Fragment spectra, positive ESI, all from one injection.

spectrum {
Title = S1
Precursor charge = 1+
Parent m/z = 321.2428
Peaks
- 149.133 ... 100 <C11H17+>
- 303.231 ... 87 <C20H31O2+ (H2O lost)>
- 109.101 ... 53 <C8H13+>
- 123.117 ... 44 <C9H15+>
- 107.086 ... 44 <C8H11+>
- 285.221 ... 39 <C20H29O+ (2 H2O lost)>
- 121.101 ... 36 <C9H13+>
- 147.117 ... 26 <C11H15+>
- 95.086 ... 25 <C7H11+>
- 257.227 ... 23 <C19H29+ (CH2O2 + H2O lost)>
}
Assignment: The ion is C20H33O3+. Likely class: Prenol lipids. tR 10.3 min.

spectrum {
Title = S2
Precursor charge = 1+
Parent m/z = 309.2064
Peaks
- 193.122 ... 100 <C12H17O2+>
- 179.107 ... 64 <C11H15O2+>
- 221.117 ... 60 <C13H17O3+ (C5H12O lost)>
- 277.180 ... 59 <C17H25O3+ (CH4O lost)>
- 115.039 ... 44 <C5H7O3+>
- 133.101 ... 43 <C10H13+>
- 137.060 ... 39 <C8H9O2+>
- 281.212 ... 34 <C17H29O3+ (CO lost)>
- 253.144 ... 32 <C14H21O4+ (C4H8 lost)>
- 249.185 ... 31 <C16H25O2+ (C2H4O2 lost)>
}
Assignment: The ion is C18H29O4+. tR 10.6 min.

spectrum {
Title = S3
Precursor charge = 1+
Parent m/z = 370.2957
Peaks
- 227.128 ... 100 <C12H19O4+>
- 121.065 ... 74 <C8H9O+>
- 165.091 ... 62 <C10H13O2+>
- 89.060 ... 32
- 85.101 ... 26 <C6H13+>
- 133.086 ... 21
- 93.070 ... 10 <C7H9+>
- 139.075 ... 7 <C8H11O2+>
- 209.117 ... 5
- 95.049 ... 4 <C6H7O+>
}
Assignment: C21H40NO4+; most likely C21H36O4 as [M+NH4]+. No structure assigned. Likely class: Phenol ethers. tR 10.7 min.
Candidates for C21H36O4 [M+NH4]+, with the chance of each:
  CCCCCCC(C)(C)c1ccc(OCCOCCOCCO)cc1, p=0.29
  not listed, p=0.71

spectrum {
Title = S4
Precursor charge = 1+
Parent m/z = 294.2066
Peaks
- 221.117 ... 100 <C13H17O3+ (C4H11N lost)>
- 203.106 ... 42
- 161.096 ... 38 <C11H13O+>
- 165.055 ... 19 <C9H9O3+>
- 179.106 ... 10 <C11H15O2+>
- 175.112 ... 10 <C12H15O+>
}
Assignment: The ion is C17H28NO3+. Likely class: Benzene and substituted derivatives. tR 10.4 min.

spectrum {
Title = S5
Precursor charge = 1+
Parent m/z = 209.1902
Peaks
- 209.190 ... 100 <C14H25O+ precursor>
- 167.143 ... 30 <C11H19O+ (C3H6 lost)>
- 153.127 ... 24 <C10H17O+ (C4H8 lost)>
- 111.080 ... 19 <C7H11O+ (C7H14 lost)>
- 125.096 ... 15 <C8H13O+ (C6H12 lost)>
- 95.086 ... 13 <C7H11+>
- 83.049 ... 11 <C5H7O+>
- 135.117 ... 9 <C10H15+ (C4H10O lost)>
- 109.101 ... 7 <C8H13+>
- 97.065 ... 6 <C6H9O+>
}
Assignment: The ion is C14H25O+. tR 10.5 min.

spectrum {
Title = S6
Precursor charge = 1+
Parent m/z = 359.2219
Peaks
- 359.220 ... 100 <C22H31O4+ precursor>
- 81.070 ... 62 <C6H9+>
- 109.101 ... 59 <C8H13+>
- 105.070 ... 58 <C8H9+>
- 95.085 ... 58 <C7H11+>
- 107.085 ... 52 <C8H11+>
- 299.200 ... 50 <C20H27O2+ (C2H4O2 lost)>
- 119.085 ... 48 <C9H11+>
- 243.138 ... 47 <C16H19O2+>
- 133.101 ... 47 <C10H13+>
}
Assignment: The ion is C22H31O4+. tR 10.6 min.

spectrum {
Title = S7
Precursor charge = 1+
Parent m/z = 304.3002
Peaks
- 304.300 ... 100 <C21H38N+ precursor>
- 91.054 ... 49 <C7H7+>
- 212.237 ... 28 <C14H30N+ (C7H8 lost)>
}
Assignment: [M]+ of C21H38N: Benzododecinium, CCCCCCCCCCCC[N+](C)(C)Cc1ccccc1, or an isomer much like it. Likely class: Benzene and substituted derivatives. tR 10.3 min.
Candidates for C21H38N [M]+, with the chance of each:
  Benzododecinium, CCCCCCCCCCCC[N+](C)(C)Cc1ccccc1, p=0.97
  not listed, p=0.03

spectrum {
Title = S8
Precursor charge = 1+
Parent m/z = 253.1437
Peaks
- 193.122 ... 100 <C12H17O2+ (C2H4O2 lost)>
- 221.117 ... 82 <C13H17O3+ (CH4O lost)>
- 95.086 ... 19 <C7H11+>
- 137.060 ... 19 <C8H9O2+>
- 109.101 ... 14 <C8H13+>
- 81.070 ... 13 <C6H9+>
- 133.101 ... 13 <C10H13+>
- 165.055 ... 11 <C9H9O3+ (C5H12O lost)>
- 119.086 ... 11 <C9H11+>
- 83.086 ... 8 <C6H11+>
}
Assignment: The ion is C14H21O4+. May be an in-source fragment. tR 10.6 min.

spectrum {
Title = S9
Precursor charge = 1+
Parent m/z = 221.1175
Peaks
- 161.096 ... 100 <C11H13O+ (C2H4O2 lost)>
- 165.055 ... 90 <C9H9O3+ (C4H8 lost)>
- 221.117 ... 86 <C13H17O3+ precursor>
- 179.107 ... 70 <C11H15O2+ (C2H2O lost)>
- 175.112 ... 24 <C12H15O+ (CH2O2 lost)>
- 203.107 ... 20 <C13H15O2+ (H2O lost)>
- 137.060 ... 14 <C8H9O2+ (C5H8O lost)>
- 193.122 ... 6 <C12H17O2+ (CO lost)>
- 133.101 ... 6 <C10H13+ (C3H4O3 lost)>
- 105.070 ... 5 <C8H9+>
}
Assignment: The ion is C13H17O3+. tR 10.4 min.

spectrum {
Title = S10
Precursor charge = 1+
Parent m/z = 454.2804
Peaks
- 271.206 ... 100 <C19H27O+>
- 163.112 ... 94 <C11H15O+>
- 299.201 ... 92
- 165.127 ... 90 <C11H17O+>
- 289.216 ... 79 <C19H29O2+>
- 137.096 ... 73 <C9H13O+>
- 231.174 ... 69 <C16H23O+>
- 109.101 ... 64 <C8H13+>
- 171.102 ... 64 <C9H15O3+>
- 213.164 ... 53 <C16H21+>
}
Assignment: C24H40NO7+; most likely C24H36O7 as [M+NH4]+. No structure assigned. tR 10.2 min.

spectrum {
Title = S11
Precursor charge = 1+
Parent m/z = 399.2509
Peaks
- 199.073 ... 100 <C6H16O5P+>
- 299.162 ... 41 <C12H28O6P+ from *OP(=O)(OCCOCCCC)OCCOCCCC>
- 101.096 ... 36 <C6H13O+ from *CCOCCCC>
- 83.086 ... 27 <C6H11+>
- 143.010 ... 18 <C2H8O5P+>
- 98.984 ... 17 <H4O4P+>
- 399.252 ... 7 <C18H40O7P+ precursor>
- 125.000 ... 6 <C2H6O4P+>
}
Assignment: Level 2: Tri(butoxyethyl)phosphate | C18H39O7P | [M+H]+ | CCCCOCCOP(=O)(OCCOCCCC)OCCOCCCC. Belongs to Organic acids and derivatives > Organic phosphoric acids and derivatives. tR 10.4 min.

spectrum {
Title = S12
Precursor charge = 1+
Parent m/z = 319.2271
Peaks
- 319.227 ... 100 <C20H31O3+ precursor>
- 255.211 ... 23 <C19H27+ (CH2O2 + H2O lost)>
- 273.221 ... 15 <C19H29O+ (CH2O2 lost)>
- 191.143 ... 12 <C13H19O+>
- 165.127 ... 11 <C11H17O+>
- 149.096 ... 8 <C10H13O+>
- 301.216 ... 8 <C20H29O2+ (H2O lost)>
- 109.101 ... 8 <C8H13+>
- 147.117 ... 7 <C11H15+>
- 217.159 ... 6 <C15H21O+>
}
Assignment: The ion is C20H31O3+. Likely class: Prenol lipids. tR 10.4 min.

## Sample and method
Source given for the study: environmental samples
MS platform: Q Exactive
Preparation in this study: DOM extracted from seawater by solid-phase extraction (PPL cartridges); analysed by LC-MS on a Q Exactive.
This injection: material: coral reef seawater dissolved organic matter; method: Q Exactive LC-MS; extract: solid-phase extraction (PPL); setting: coral reef
Study: DOM - Curacao Coral Reef
Repository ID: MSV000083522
